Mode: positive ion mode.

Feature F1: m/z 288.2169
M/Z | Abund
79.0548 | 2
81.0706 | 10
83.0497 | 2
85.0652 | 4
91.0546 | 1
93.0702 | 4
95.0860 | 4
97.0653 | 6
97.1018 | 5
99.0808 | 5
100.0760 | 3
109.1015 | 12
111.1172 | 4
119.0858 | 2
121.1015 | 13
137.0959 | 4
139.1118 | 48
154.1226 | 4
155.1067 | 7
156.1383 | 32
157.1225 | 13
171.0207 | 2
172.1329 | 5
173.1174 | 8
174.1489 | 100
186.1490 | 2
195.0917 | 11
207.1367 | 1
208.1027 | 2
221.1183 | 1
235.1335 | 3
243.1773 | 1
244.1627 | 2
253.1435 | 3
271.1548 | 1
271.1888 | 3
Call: Composition C15H30NO4+; not identified further. tR 6.5 min.
Peak formulas, by exact mass: 174.1489 C9H20NO2+ (C6H10O2 lost); 173.1174 C9H17O3+ (C6H13NO lost); 172.1329 C9H18NO2+ (C6H12O2 lost); 157.1225 C9H17O2+ (C6H13NO2 lost); 156.1383 C9H18NO+ (C6H12O3 lost); 155.1067 C9H15O2+ (C6H15NO2 lost); 154.1226 C9H16NO+ (C6H14O3 lost); 139.1118 C9H15O+ (C6H15NO3 lost); 137.0959 C9H13O+ (C6H17NO3 lost); 111.1172 C8H15+ (C7H15NO4 lost); 109.1015 C8H13+ (C7H17NO4 lost); 99.0808 C6H11O+ (C9H19NO3 lost); 97.1018 C7H13+ (C8H17NO4 lost); 97.0653 C6H9O+ (C9H21NO3 lost); 95.0860 C7H11+ (C8H19NO4 lost); 93.0702 C7H9+ (C8H21NO4 lost); 85.0652 C5H9O+; 81.0706 C6H9+

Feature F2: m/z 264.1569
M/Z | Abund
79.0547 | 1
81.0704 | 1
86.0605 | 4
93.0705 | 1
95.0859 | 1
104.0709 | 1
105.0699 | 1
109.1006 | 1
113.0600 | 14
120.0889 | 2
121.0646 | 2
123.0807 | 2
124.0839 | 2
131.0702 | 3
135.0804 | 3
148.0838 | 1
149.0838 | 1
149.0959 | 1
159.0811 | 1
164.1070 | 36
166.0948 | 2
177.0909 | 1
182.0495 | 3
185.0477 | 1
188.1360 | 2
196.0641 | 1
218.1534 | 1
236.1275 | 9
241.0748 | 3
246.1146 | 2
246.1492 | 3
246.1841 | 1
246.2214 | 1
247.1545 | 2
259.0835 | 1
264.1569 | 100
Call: Composition C13H23NNaO3+; not identified further. This ion alone may not settle the call. tR 6.5 min.
Peak formulas, by exact mass: 264.1569 precursor; 236.1275 C11H19NNaO3+ (C2H4 lost); 177.0909 C11H13O2+ (C2H10NNaO lost); 164.1070 C10H14NO+ (C3H9NaO2 lost); 135.0804 C9H11O+ (C4H12NNaO2 lost); 131.0702 C6H11O3+ (C7H12NNa lost); 123.0807 C8H11O+ (C5H12NNaO2 lost); 121.0646 C8H9O+ (C5H14NNaO2 lost); 113.0600 C6H9O2+ (C7H14NNaO lost); 95.0859 C7H11+ (C6H12NNaO3 lost); 86.0605 C4H8NO+ (C9H15NaO2 lost)

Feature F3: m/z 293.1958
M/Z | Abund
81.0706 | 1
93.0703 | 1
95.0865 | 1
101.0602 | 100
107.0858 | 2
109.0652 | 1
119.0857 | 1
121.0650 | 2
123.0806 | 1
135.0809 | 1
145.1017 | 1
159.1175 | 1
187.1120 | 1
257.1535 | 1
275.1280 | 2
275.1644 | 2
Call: Likely formula C14H28O6 ([M+H]+, ion C14H29O6+). tR 6.5 min.
Peak formulas, by exact mass: 101.0602 C5H9O2+ (C9H20O4 lost)

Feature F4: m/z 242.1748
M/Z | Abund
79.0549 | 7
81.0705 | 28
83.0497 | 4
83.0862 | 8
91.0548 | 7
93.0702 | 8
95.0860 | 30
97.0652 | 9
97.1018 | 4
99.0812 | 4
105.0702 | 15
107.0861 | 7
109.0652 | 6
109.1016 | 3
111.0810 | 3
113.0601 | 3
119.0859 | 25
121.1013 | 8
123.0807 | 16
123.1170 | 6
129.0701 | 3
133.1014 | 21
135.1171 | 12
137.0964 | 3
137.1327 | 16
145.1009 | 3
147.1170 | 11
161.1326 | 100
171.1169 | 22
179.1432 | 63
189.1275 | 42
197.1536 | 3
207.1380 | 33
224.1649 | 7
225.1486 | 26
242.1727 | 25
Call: Composition C13H24NO3+; not identified further. tR 6.6 min.
Peak formulas, by exact mass: 225.1486 C13H21O3+ (NH3 lost); 224.1649 C13H22NO2+ (H2O lost); 207.1380 C13H19O2+ (H2O + NH3 lost); 189.1275 C13H17O+ (2 H2O + NH3 lost); 179.1432 C12H19O+ (CH5NO2 lost); 171.1169 C13H15+ (H9NO3 lost); 161.1326 C12H17+ (CH7NO3 lost); 147.1170 C11H15+ (C2H9NO3 lost); 137.1327 C10H17+ (C3H7NO3 lost); 135.1171 C10H15+ (C3H9NO3 lost); 133.1014 C10H13+ (C3H11NO3 lost); 123.1170 C9H15+ (C4H9NO3 lost); 123.0807 C8H11O+ (C5H13NO2 lost); 119.0859 C9H11+ (C4H13NO3 lost); 109.0652 C7H9O+ (C6H15NO2 lost); 107.0861 C8H11+ (C5H13NO3 lost); 105.0702 C8H9+ (C5H15NO3 lost); 97.1018 C7H13+ (C6H11NO3 lost); 97.0652 C6H9O+ (C7H15NO2 lost); 95.0860 C7H11+ (C6H13NO3 lost); 93.0702 C7H9+ (C6H15NO3 lost); 91.0548 C7H7+ (C6H17NO3 lost); 83.0862 C6H11+ (C7H13NO3 lost); 81.0705 C6H9+ (C7H15NO3 lost); 79.0549 C6H7+ (C7H17NO3 lost)

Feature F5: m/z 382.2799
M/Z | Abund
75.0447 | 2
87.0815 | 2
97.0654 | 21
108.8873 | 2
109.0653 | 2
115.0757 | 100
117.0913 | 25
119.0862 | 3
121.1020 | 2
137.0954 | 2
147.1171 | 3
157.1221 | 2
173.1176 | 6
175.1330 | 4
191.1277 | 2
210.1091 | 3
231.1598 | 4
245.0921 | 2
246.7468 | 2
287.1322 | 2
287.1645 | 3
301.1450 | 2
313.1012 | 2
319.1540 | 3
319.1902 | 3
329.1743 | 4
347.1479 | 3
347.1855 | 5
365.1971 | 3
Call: Likely formula C18H36O7 ([M+NH4]+, ion C18H40NO7+). Likely class: Organooxygen compounds. tR 6.6 min.
Ranked candidates for C18H36O7 [M+NH4]+: CC(O)COC(C)COC(C)COC(C)COC(C)COCC1CO1 (in silico), p=7%; CC(O)COC(C)COCC(C)OCC(C)OCC1COC(C)(C)O1, p=4%; CC(=O)COCC(C)OCC(C)OCC(C)OCC(C)OCC(C)O (in silico), p=3%; other, p=86%
Peak formulas, by exact mass: 175.1330 C9H19O3+; 173.1176 C9H17O3+; 117.0913 C6H13O2+; 115.0757 C6H11O2+; 97.0654 C6H9O+

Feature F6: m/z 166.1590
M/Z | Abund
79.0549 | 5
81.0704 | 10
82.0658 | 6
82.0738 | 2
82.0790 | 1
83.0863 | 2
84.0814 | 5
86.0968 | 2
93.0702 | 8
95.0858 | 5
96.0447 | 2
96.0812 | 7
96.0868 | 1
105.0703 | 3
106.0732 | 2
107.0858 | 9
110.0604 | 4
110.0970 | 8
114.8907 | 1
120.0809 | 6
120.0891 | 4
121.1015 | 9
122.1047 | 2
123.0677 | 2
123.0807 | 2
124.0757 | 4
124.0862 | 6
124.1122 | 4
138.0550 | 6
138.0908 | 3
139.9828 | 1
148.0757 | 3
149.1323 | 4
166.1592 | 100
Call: Composition C11H20N+; not identified further. Possibly formed in the source. tR 6.6 min.
Peak formulas, by exact mass: 166.1592 precursor; 149.1323 C11H17+ (NH3 lost); 124.1122 C8H14N+ (C3H6 lost); 110.0970 C7H12N+ (C4H8 lost); 107.0858 C8H11+ (C3H9N lost); 96.0812 C6H10N+ (C5H10 lost); 95.0858 C7H11+ (C4H9N lost); 93.0702 C7H9+ (C4H11N lost); 86.0968 C5H12N+ (C6H8 lost); 84.0814 C5H10N+ (C6H10 lost); 83.0863 C6H11+ (C5H9N lost); 82.0658 C5H8N+ (C6H12 lost); 81.0704 C6H9+ (C5H11N lost); 79.0549 C6H7+ (C5H13N lost)

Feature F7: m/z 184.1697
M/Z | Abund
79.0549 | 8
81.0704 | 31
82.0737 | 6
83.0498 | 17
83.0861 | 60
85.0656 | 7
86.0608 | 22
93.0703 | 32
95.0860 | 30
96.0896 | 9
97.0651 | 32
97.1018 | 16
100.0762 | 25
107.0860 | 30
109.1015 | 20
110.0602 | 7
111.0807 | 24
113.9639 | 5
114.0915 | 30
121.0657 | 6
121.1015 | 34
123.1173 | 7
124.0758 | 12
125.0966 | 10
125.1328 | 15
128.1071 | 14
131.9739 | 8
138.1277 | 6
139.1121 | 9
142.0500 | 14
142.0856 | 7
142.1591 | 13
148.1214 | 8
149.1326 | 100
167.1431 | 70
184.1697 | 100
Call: Composition C11H22NO+; not identified further. tR 6.7 min.
Ranked candidates for C11H23NO2 [M+H-H2O]+: 3-hydroxyundecanamide, CCCCCCCCC(O)CC(N)=O, p=5%; other, p=95%
Peak formulas, by exact mass: 184.1697 precursor; 167.1431 C11H19O+ (NH3 lost); 149.1326 C11H17+ (H2O + NH3 lost); 142.1591 C9H20N+ (C2H2O lost); 139.1121 C9H15O+ (C2H7N lost); 138.1277 C9H16N+ (C2H6O lost); 128.1071 C7H14NO+ (C4H8 lost); 125.1328 C9H17+ (C2H5NO lost); 125.0966 C8H13O+ (C3H9N lost); 123.1173 C9H15+ (C2H7NO lost); 114.0915 C6H12NO+ (C5H10 lost); 111.0807 C7H11O+ (C4H11N lost); 109.1015 C8H13+ (C3H9NO lost); 107.0860 C8H11+ (C3H11NO lost); 100.0762 C5H10NO+ (C6H12 lost); 97.1018 C7H13+ (C4H9NO lost); 97.0651 C6H9O+ (C5H13N lost); 95.0860 C7H11+ (C4H11NO lost); 93.0703 C7H9+ (C4H13NO lost); 86.0608 C4H8NO+ (C7H14 lost); 85.0656 C5H9O+ (C6H13N lost); 83.0861 C6H11+ (C5H11NO lost); 83.0498 C5H7O+ (C6H15N lost); 81.0704 C6H9+ (C5H13NO lost); 79.0549 C6H7+ (C5H15NO lost)

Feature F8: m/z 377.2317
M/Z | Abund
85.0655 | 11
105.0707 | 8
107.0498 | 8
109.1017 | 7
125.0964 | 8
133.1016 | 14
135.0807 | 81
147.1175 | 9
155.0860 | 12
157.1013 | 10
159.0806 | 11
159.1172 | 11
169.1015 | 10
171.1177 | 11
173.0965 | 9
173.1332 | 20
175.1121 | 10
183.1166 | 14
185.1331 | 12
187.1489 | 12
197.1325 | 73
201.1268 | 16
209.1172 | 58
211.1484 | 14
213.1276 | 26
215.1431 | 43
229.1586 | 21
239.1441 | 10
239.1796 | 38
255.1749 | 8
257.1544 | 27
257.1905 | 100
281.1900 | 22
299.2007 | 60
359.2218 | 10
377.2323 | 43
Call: Likely formula C22H32O5 ([M+H]+, ion C22H33O5+). tR 6.7 min.
Peak formulas, by exact mass: 377.2323 precursor; 281.1900 C20H25O+ (C2H8O4 lost); 257.1905 C18H25O+ (C4H8O4 lost); 257.1544 C17H21O2+ (C5H12O3 lost); 255.1749 C18H23O+ (C4H10O4 lost); 239.1796 C18H23+ (C4H10O5 lost); 229.1586 C16H21O+ (C6H12O4 lost); 215.1431 C15H19O+ (C7H14O4 lost); 213.1276 C15H17O+ (C7H16O4 lost); 211.1484 C16H19+ (C6H14O5 lost); 209.1172 C12H17O3+ (C10H16O2 lost); 197.1325 C15H17+ (C7H16O5 lost); 187.1489 C14H19+ (C8H14O5 lost); 185.1331 C14H17+ (C8H16O5 lost); 183.1166 C14H15+ (C8H18O5 lost); 175.1121 C12H15O+; 173.1332 C13H17+; 173.0965 C12H13O+; 171.1177 C13H15+; 169.1015 C13H13+; 159.1172 C12H15+; 159.0806 C11H11O+; 157.1013 C12H13+; 155.0860 C12H11+; 147.1175 C11H15+; 135.0807 C9H11O+; 133.1016 C10H13+; 125.0964 C8H13O+; 109.1017 C8H13+; 107.0498 C7H7O+; 105.0707 C8H9+; 85.0655 C5H9O+

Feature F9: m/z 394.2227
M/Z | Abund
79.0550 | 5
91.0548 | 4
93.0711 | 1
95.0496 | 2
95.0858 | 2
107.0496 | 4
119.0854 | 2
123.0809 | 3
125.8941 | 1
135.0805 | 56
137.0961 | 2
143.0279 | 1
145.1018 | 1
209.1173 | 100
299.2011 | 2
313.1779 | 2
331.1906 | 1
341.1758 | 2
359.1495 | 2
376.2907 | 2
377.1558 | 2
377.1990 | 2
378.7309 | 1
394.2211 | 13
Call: Bisphenol A bis(2,3-dihydroxypropyl) ether, CC(C)(c1ccc(OCC(O)CO)cc1)c1ccc(OCC(O)CO)cc1; C21H28O6, [M+NH4]+. No standard was run. Likely class: Benzene and substituted derivatives. tR 6.8 min.
Ranked candidates for C21H28O6 [M+NH4]+: Bisphenol A bis(2,3-dihydroxypropyl) ether, CC(C)(c1ccc(OCC(O)CO)cc1)c1ccc(OCC(O)CO)cc1, p=91%; other, p=9%
Peak formulas, by exact mass: 394.2211 precursor; 209.1173 C12H17O3+ (piece *C(C)(C)c1ccc(OCC(O)CO)cc1); 135.0805 C9H11O+; 79.0550 C6H7+

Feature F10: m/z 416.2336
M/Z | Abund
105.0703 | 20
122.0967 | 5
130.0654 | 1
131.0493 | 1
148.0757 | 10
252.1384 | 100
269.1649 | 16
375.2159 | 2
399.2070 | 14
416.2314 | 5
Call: Likely formula C26H29N3O2 ([M+H]+, ion C26H30N3O2+). Likely class: Benzene and substituted derivatives. tR 6.8 min.
Ranked candidates for C26H29N3O2 [M+H]+: Molleurea A, O=C(NCCc1ccccc1)NCCc1ccccc1C(=O)NCCc1ccccc1, p=46%; NCCc1ccccc1C(=O)NCCc1ccccc1C(=O)NCCc1ccccc1 (in silico), p=3%; NCc1ccccc1CC(=O)NCCc1ccccc1C(=O)NCCc1ccccc1 (in silico), p=3%; other, p=48%
Peak formulas, by exact mass: 416.2314 precursor; 399.2070 C26H27N2O2+ (NH3 lost); 269.1649 C17H21N2O+ (C9H9NO lost); 252.1384 C17H18NO+ (C9H12N2O lost); 148.0757 C9H10NO+; 122.0967 C8H12N+; 105.0703 C8H9+

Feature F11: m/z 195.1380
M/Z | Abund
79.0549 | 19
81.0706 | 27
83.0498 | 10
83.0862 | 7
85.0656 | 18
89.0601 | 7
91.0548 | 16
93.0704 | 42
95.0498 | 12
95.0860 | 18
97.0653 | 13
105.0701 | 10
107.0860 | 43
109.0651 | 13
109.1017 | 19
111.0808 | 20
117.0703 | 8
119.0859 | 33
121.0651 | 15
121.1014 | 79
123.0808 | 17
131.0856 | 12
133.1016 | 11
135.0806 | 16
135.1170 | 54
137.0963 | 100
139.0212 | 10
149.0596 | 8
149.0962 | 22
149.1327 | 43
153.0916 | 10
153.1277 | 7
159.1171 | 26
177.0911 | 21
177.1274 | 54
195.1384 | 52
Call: Composition C12H19O2+; not identified further. tR 6.8 min.
Peak formulas, by exact mass: 195.1384 precursor; 177.1274 C12H17O+ (H2O lost); 159.1171 C12H15+ (2 H2O lost); 153.1277 C10H17O+ (C2H2O lost); 153.0916 C9H13O2+ (C3H6 lost); 149.1327 C11H17+ (CH2O2 lost); 149.0962 C10H13O+ (C2H6O lost); 137.0963 C9H13O+ (C3H6O lost); 135.1170 C10H15+ (C2H4O2 lost); 135.0806 C9H11O+ (C3H8O lost); 133.1016 C10H13+ (C2H6O2 lost); 131.0856 C10H11+ (C2H8O2 lost); 123.0808 C8H11O+ (C4H8O lost); 121.0651 C8H9O+ (C4H10O lost); 119.0859 C9H11+ (C3H8O2 lost); 117.0703 C9H9+ (C3H10O2 lost); 111.0808 C7H11O+ (C5H8O lost); 109.1017 C8H13+ (C4H6O2 lost); 109.0651 C7H9O+ (C5H10O lost); 107.0860 C8H11+ (C4H8O2 lost); 105.0701 C8H9+ (C4H10O2 lost); 97.0653 C6H9O+ (C6H10O lost); 95.0860 C7H11+ (C5H8O2 lost); 95.0498 C6H7O+ (C6H12O lost); 93.0704 C7H9+ (C5H10O2 lost); 91.0548 C7H7+ (C5H12O2 lost); 85.0656 C5H9O+ (C7H10O lost); 83.0862 C6H11+ (C6H8O2 lost); 83.0498 C5H7O+ (C7H12O lost); 81.0706 C6H9+ (C6H10O2 lost); 79.0549 C6H7+ (C6H12O2 lost)

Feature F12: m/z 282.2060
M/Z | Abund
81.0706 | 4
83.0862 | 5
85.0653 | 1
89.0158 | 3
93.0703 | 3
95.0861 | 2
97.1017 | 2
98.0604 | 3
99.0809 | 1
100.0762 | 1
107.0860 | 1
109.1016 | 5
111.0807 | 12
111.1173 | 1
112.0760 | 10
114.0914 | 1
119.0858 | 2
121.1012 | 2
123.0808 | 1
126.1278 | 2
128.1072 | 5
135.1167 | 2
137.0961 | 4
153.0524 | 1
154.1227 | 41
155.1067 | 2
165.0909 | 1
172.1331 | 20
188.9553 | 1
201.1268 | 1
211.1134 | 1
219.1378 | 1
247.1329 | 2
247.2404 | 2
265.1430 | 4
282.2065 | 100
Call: Composition C16H28NO3+; not identified further. tR 6.9 min.
Peak formulas, by exact mass: 282.2065 precursor; 172.1331 C9H18NO2+ (C7H10O lost); 154.1227 C9H16NO+ (C7H12O2 lost); 137.0961 C9H13O+ (C7H15NO2 lost); 135.1167 C10H15+ (C6H13NO3 lost); 128.1072 C7H14NO+ (C9H14O2 lost); 126.1278 C8H16N+ (C8H12O3 lost); 119.0858 C9H11+ (C7H17NO3 lost); 112.0760 C6H10NO+ (C10H18O2 lost); 111.0807 C7H11O+ (C9H17NO2 lost); 109.1016 C8H13+ (C8H15NO3 lost); 98.0604 C5H8NO+ (C11H20O2 lost); 97.1017 C7H13+ (C9H15NO3 lost); 95.0861 C7H11+ (C9H17NO3 lost); 93.0703 C7H9+ (C9H19NO3 lost); 83.0862 C6H11+ (C10H17NO3 lost); 81.0706 C6H9+

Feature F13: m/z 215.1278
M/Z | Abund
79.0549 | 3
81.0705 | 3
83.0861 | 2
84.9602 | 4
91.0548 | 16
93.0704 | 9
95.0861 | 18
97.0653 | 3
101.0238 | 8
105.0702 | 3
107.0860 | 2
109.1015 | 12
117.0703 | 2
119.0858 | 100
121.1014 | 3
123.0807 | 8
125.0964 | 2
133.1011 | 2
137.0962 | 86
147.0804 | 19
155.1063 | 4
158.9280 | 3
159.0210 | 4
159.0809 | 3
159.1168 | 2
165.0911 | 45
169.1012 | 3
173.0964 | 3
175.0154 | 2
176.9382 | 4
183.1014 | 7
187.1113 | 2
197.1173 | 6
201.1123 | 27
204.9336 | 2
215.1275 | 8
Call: Likely formula C11H18O4 ([M+H]+, ion C11H19O4+). tR 7.0 min.
Ranked candidates for C11H18O4 [M+H]+: 3-cyclohexyl-4-methoxy-4-oxobutanoic acid, COC(=O)C(CC(=O)O)C1CCCCC1, p=8%; 2-(cyclohexylmethyl)-3-methoxy-3-oxopropanoic acid, COC(=O)C(CC1CCCCC1)C(=O)O, p=4%; other, p=88%
Peak formulas, by exact mass: 215.1275 precursor; 201.1123 C10H17O4+ (CH2 lost); 197.1173 C11H17O3+ (H2O lost); 183.1014 C10H15O3+ (CH4O lost); 165.0911 C10H13O2+ (CH6O2 lost); 147.0804 C10H11O+ (CH8O3 lost); 137.0962 C9H13O+ (C2H6O3 lost); 123.0807 C8H11O+ (C3H8O3 lost); 119.0858 C9H11+ (C2H8O4 lost); 109.1015 C8H13+ (C3H6O4 lost); 101.0238 C4H5O3+ (C7H14O lost); 95.0861 C7H11+ (C4H8O4 lost); 93.0704 C7H9+ (C4H10O4 lost); 91.0548 C7H7+ (C4H12O4 lost)

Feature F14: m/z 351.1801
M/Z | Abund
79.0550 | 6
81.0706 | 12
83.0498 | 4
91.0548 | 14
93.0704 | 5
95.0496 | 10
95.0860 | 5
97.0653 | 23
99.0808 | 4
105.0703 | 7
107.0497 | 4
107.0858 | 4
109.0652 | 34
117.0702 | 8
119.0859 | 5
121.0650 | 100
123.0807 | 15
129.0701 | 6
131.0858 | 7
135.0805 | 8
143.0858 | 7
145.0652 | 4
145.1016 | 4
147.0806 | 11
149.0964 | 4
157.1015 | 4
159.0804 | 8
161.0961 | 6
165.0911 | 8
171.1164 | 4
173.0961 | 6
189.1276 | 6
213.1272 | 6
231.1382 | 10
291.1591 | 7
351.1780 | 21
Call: Likely formula C19H26O6 ([M+H]+, ion C19H27O6+). tR 7.0 min.
Peak formulas, by exact mass: 351.1780 precursor; 231.1382 C15H19O2+ (C4H8O4 lost); 189.1276 C13H17O+ (C6H10O5 lost); 173.0961 C12H13O+ (C7H14O5 lost); 165.0911 C10H13O2+ (C9H14O4 lost); 161.0961 C11H13O+ (C8H14O5 lost); 159.0804 C11H11O+ (C8H16O5 lost); 157.1015 C12H13+ (C7H14O6 lost); 147.0806 C10H11O+; 145.0652 C10H9O+; 143.0858 C11H11+; 135.0805 C9H11O+; 131.0858 C10H11+; 129.0701 C10H9+; 123.0807 C8H11O+; 121.0650 C8H9O+; 119.0859 C9H11+; 117.0702 C9H9+; 109.0652 C7H9O+; 107.0858 C8H11+; 105.0703 C8H9+; 97.0653 C6H9O+; 95.0860 C7H11+; 95.0496 C6H7O+; 93.0704 C7H9+; 91.0548 C7H7+; 81.0706 C6H9+; 79.0550 C6H7+

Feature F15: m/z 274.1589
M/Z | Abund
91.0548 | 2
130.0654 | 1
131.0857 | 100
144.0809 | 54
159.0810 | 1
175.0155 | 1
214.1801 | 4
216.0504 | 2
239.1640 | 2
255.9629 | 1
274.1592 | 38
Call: Likely formula C20H19N ([M+H]+, ion C20H20N+). tR 7.2 min.
Peak formulas, by exact mass: 274.1592 precursor; 144.0809 C10H10N+ (C10H10 lost); 131.0857 C10H11+ (C10H9N lost)

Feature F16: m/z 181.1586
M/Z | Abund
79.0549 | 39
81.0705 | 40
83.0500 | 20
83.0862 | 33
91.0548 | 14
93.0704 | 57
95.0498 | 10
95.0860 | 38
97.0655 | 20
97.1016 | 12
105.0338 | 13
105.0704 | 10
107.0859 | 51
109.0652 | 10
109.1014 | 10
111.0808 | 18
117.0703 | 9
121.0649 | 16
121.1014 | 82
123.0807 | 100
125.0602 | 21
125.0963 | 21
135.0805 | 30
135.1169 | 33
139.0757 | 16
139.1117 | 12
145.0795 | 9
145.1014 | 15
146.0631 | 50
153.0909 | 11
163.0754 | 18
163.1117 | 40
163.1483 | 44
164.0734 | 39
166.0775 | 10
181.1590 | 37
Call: Composition C12H21O+; not identified further. tR 7.4 min.
Peak formulas, by exact mass: 181.1590 precursor; 163.1483 C12H19+ (H2O lost); 139.1117 C9H15O+ (C3H6 lost); 135.1169 C10H15+ (C2H6O lost); 125.0963 C8H13O+ (C4H8 lost); 123.0807 C8H11O+ (C4H10 lost); 111.0808 C7H11O+ (C5H10 lost); 109.1014 C8H13+ (C4H8O lost); 109.0652 C7H9O+ (C5H12 lost); 107.0859 C8H11+ (C4H10O lost); 97.1016 C7H13+ (C5H8O lost); 97.0655 C6H9O+ (C6H12 lost); 95.0860 C7H11+ (C5H10O lost); 95.0498 C6H7O+ (C6H14 lost); 93.0704 C7H9+ (C5H12O lost); 91.0548 C7H7+ (C5H14O lost); 83.0862 C6H11+ (C6H10O lost); 83.0500 C5H7O+ (C7H14 lost); 81.0705 C6H9+ (C6H12O lost); 79.0549 C6H7+ (C6H14O lost)

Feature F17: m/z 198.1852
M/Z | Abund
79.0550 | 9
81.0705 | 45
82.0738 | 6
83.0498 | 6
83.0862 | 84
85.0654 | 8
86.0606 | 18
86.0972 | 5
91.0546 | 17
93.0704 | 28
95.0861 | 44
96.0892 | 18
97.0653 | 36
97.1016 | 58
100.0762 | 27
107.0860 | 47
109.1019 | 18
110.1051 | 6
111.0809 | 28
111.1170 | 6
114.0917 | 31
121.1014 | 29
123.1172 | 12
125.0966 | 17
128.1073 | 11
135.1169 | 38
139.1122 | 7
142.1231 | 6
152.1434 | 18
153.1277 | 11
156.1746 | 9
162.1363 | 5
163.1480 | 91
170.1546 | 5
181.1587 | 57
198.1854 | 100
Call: Composition C12H24NO+; not identified further. tR 7.4 min.
Peak formulas, by exact mass: 198.1854 precursor; 181.1587 C12H21O+ (NH3 lost); 170.1546 C10H20NO+ (C2H4 lost); 163.1480 C12H19+ (H2O + NH3 lost); 156.1746 C10H22N+ (C2H2O lost); 153.1277 C10H17O+ (C2H7N lost); 152.1434 C10H18N+ (C2H6O lost); 142.1231 C8H16NO+ (C4H8 lost); 139.1122 C9H15O+ (C3H9N lost); 135.1169 C10H15+ (C2H9NO lost); 128.1073 C7H14NO+ (C5H10 lost); 125.0966 C8H13O+ (C4H11N lost); 123.1172 C9H15+ (C3H9NO lost); 114.0917 C6H12NO+ (C6H12 lost); 111.1170 C8H15+ (C4H9NO lost); 111.0809 C7H11O+ (C5H13N lost); 109.1019 C8H13+ (C4H11NO lost); 107.0860 C8H11+ (C4H13NO lost); 100.0762 C5H10NO+ (C7H14 lost); 97.1016 C7H13+ (C5H11NO lost); 97.0653 C6H9O+ (C6H15N lost); 95.0861 C7H11+ (C5H13NO lost); 93.0704 C7H9+ (C5H15NO lost); 91.0546 C7H7+ (C5H17NO lost); 86.0972 C5H12N+ (C7H12O lost); 86.0606 C4H8NO+ (C8H16 lost); 85.0654 C5H9O+ (C7H15N lost); 83.0862 C6H11+ (C6H13NO lost); 83.0498 C5H7O+ (C7H17N lost); 81.0705 C6H9+ (C6H15NO lost); 79.0550 C6H7+ (C6H17NO lost)

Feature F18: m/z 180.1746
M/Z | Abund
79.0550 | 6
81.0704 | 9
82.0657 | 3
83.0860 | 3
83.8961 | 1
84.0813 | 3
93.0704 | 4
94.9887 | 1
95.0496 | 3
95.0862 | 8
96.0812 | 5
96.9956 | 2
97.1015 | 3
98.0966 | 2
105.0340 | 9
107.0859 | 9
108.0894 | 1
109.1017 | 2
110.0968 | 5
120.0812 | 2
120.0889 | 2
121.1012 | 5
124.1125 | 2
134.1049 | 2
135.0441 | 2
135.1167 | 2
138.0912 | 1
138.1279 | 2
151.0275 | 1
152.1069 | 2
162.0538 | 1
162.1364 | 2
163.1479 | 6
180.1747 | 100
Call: Composition C12H22N+; not identified further. Possibly formed in the source. tR 7.4 min.
Peak formulas, by exact mass: 180.1747 precursor; 163.1479 C12H19+ (NH3 lost); 138.1279 C9H16N+ (C3H6 lost); 135.1167 C10H15+ (C2H7N lost); 124.1125 C8H14N+ (C4H8 lost); 110.0968 C7H12N+ (C5H10 lost); 109.1017 C8H13+ (C4H9N lost); 107.0859 C8H11+ (C4H11N lost); 98.0966 C6H12N+ (C6H10 lost); 97.1015 C7H13+ (C5H9N lost); 96.0812 C6H10N+ (C6H12 lost); 95.0862 C7H11+ (C5H11N lost); 93.0704 C7H9+ (C5H13N lost); 84.0813 C5H10N+ (C7H12 lost); 83.0860 C6H11+ (C6H11N lost); 82.0657 C5H8N+ (C7H14 lost); 81.0704 C6H9+ (C6H13N lost); 79.0550 C6H7+ (C6H15N lost)

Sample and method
Source given for the study: environmental samples
Instrument: Q Exactive
Preparation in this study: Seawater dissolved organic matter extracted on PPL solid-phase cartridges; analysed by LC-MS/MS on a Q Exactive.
Setting: coastal survey (MBHUI)
Material: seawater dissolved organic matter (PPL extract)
Extract: PPL solid phase extraction
Dataset: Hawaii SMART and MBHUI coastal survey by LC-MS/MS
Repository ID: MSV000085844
